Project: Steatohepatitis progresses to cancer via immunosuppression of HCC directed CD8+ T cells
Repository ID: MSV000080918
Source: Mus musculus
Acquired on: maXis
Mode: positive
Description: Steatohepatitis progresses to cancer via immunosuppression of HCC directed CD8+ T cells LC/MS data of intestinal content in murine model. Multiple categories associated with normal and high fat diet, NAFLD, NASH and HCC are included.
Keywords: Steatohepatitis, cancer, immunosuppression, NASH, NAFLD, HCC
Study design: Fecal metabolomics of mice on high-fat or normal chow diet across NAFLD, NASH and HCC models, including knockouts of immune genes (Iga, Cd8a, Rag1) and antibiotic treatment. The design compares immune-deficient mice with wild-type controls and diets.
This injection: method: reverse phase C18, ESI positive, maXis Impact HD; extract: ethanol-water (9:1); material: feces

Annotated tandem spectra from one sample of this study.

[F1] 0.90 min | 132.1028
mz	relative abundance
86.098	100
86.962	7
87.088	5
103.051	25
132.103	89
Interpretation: Likely formula C6H13NO2 ([M+H]+, ion C6H14NO2+). Likely class: Carboxylic acids and derivatives. Estimated probability 0.95.
Chance of each structure for C6H13NO2 [M+H]+: Isoleucine, CCC(C)C(N)C(=O)O 24% | Leucine, CC(C)CC(N)C(=O)O 4% | none of these 72%
Peaks: 86.098 = C5H12N+ | 132.103 = precursor

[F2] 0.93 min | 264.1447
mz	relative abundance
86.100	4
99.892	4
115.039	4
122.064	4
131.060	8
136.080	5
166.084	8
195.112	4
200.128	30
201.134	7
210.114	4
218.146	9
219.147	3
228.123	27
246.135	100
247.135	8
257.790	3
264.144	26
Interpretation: Likely formula C11H21NO6 ([M+H]+, ion C11H22NO6+). Estimated probability 0.94.
Chance of each structure for C11H21NO6 [M+H]+: CC(C)CC(NCC(=O)C(O)C(O)CO)C(=O)O 19% | CC(C)CC(NCC1(O)OCC(O)C1O)C(=O)O (in silico) 11% | CCC(C)C(NCC(=O)C(O)C(O)CO)C(=O)O 4% | none of these 66%
Peaks: 115.039 = C5H7O3+ | 200.128 = C10H18NO3+ | 210.114 = C11H16NO3+ | 228.123 = C11H18NO4+ | 246.135 = C11H20NO5+ | 264.144 = precursor

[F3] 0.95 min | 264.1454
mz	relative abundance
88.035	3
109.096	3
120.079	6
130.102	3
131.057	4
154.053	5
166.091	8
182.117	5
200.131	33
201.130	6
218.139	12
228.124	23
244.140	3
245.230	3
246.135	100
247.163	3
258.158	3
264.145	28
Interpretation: Likely formula C11H21NO6 ([M+H]+, ion C11H22NO6+). Estimated probability 0.94.
Chance of each structure for C11H21NO6 [M+H]+: CC(C)CC(NCC(=O)C(O)C(O)CO)C(=O)O 19% | CC(C)CC(NCC1(O)OCC(O)C1O)C(=O)O (in silico) 11% | CCC(C)C(NCC(=O)C(O)C(O)CO)C(=O)O 4% | none of these 66%
Peaks: 182.117 = C10H16NO2+ | 218.139 = C10H20NO4+ | 228.124 = C11H18NO4+ | 246.135 = C11H20NO5+ | 264.145 = precursor

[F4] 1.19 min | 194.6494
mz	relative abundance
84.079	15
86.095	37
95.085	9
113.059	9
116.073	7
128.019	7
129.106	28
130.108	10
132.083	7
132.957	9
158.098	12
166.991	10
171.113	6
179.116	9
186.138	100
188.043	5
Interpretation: Not annotated.

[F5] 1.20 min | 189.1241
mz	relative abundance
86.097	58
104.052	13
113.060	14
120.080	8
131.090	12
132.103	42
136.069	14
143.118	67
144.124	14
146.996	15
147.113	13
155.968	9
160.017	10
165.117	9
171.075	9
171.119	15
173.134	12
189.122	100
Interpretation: Likely formula C8H16N2O3 ([M+H]+, ion C8H17N2O3+). Estimated probability 1.00.
Chance of each structure for C8H16N2O3 [M+H]+: Gly-Leu, CC(C)CC(NC(=O)CN)C(=O)O 26% | Gly-Ile, CCC(C)C(NC(=O)CN)C(=O)O 17% | none of these 57%
Peaks: 86.097 = C5H12N+ | 113.060 = C6H9O2+ | 132.103 = C6H14NO2+ | 143.118 = C7H15N2O+ | 147.113 = C6H15N2O2+ | 189.122 = precursor

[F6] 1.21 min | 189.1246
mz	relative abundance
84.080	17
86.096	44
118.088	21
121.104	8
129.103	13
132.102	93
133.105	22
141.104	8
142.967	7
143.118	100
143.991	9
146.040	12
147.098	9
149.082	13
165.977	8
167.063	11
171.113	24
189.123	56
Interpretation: Likely formula C8H16N2O3 ([M+H]+, ion C8H17N2O3+). Estimated probability 0.94.
Chance of each structure for C8H16N2O3 [M+H]+: Gly-Ile, CCC(C)C(NC(=O)CN)C(=O)O 17% | none of these 83%
Peaks: 86.096 = C5H12N+ | 118.088 = C5H12NO2+ | 129.103 = C6H13N2O+ | 132.102 = C6H14NO2+ | 143.118 = C7H15N2O+ | 171.113 = C8H15N2O2+ | 189.123 = precursor

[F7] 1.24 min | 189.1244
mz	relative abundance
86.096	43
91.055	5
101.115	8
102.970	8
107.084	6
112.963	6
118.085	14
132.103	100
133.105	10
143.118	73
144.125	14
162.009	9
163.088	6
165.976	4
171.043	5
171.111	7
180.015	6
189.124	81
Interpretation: Gly-Leu, C8H16N2O3, [M+H]+, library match (level 2). SMILES C(=O)(O)C(CC(C)C)NC(=O)CN A positional isomer or stereoisomer could give the same spectrum.
Peaks: 86.096 = C5H12N+ | 132.103 = C6H14NO2+ | 143.118 = C7H15N2O+ | 189.124 = precursor

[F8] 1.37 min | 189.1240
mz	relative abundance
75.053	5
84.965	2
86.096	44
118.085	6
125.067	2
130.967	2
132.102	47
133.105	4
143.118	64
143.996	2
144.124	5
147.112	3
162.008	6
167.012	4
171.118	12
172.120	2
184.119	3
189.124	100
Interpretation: Likely formula C8H16N2O3 ([M+H]+, ion C8H17N2O3+). Estimated probability 0.98.
Chance of each structure for C8H16N2O3 [M+H]+: Gly-Ile, CCC(C)C(NC(=O)CN)C(=O)O 17% | none of these 83%
Peaks: 86.096 = C5H12N+ | 118.085 = C5H12NO2+ | 132.102 = C6H14NO2+ | 143.118 = C7H15N2O+ | 147.112 = C6H15N2O2+ | 189.124 = precursor

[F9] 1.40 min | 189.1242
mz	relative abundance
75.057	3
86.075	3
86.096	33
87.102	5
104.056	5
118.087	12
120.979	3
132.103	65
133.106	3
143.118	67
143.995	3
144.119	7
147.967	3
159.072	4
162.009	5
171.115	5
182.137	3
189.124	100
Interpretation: Likely formula C8H16N2O3 ([M+H]+, ion C8H17N2O3+). Estimated probability 0.97.
Chance of each structure for C8H16N2O3 [M+H]+: Gly-Ile, CCC(C)C(NC(=O)CN)C(=O)O 17% | none of these 83%
Peaks: 75.057 = C2H7N2O+ | 86.096 = C5H12N+ | 118.087 = C5H12NO2+ | 132.103 = C6H14NO2+ | 143.118 = C7H15N2O+ | 189.124 = precursor

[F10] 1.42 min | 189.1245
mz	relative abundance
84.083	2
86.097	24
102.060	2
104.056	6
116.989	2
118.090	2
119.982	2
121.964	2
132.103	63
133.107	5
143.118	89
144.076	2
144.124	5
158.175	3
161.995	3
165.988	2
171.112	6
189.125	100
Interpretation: Likely formula C8H16N2O3 ([M+H]+, ion C8H17N2O3+). Estimated probability 0.91.
Chance of each structure for C8H16N2O3 [M+H]+: Gly-Ile, CCC(C)C(NC(=O)CN)C(=O)O 14% | Gly-Leu, CC(C)CC(NC(=O)CN)C(=O)O 12% | none of these 74%
Peaks: 86.097 = C5H12N+ | 132.103 = C6H14NO2+ | 143.118 = C7H15N2O+ | 171.112 = C8H15N2O2+ | 189.125 = precursor

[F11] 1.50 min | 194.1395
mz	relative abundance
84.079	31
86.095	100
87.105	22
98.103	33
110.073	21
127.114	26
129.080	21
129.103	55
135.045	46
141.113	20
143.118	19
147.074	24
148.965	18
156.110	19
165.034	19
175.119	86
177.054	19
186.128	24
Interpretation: No annotation.

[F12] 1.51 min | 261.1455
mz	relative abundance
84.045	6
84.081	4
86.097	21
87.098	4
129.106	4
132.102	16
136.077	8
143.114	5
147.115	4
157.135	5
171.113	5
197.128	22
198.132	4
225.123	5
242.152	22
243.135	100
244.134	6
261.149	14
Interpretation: Likely formula C11H20N2O5 ([M+H]+, ion C11H21N2O5+). Estimated probability 0.96.
Chance of each structure for C11H20N2O5 [M+H]+: Glu-Leu, CC(C)CC(NC(=O)C(N)CCC(=O)O)C(=O)O 17% | glutamylisoleucine, CCC(C)C(NC(=O)C(N)CCC(=O)O)C(=O)O 14% | gamma-Glutamylleucine, CC(C)CC(NC(=O)CCC(N)C(=O)O)C(=O)O 5% | none of these 64%
Peaks: 84.045 = C4H6NO+ | 86.097 = C5H12N+ | 132.102 = C6H14NO2+ | 136.077 = C8H10NO+ | 157.135 = C8H17N2O+ | 171.113 = C8H15N2O2+ | 197.128 = C10H17N2O2+ | 225.123 = C11H17N2O3+ | 243.135 = C11H19N2O4+
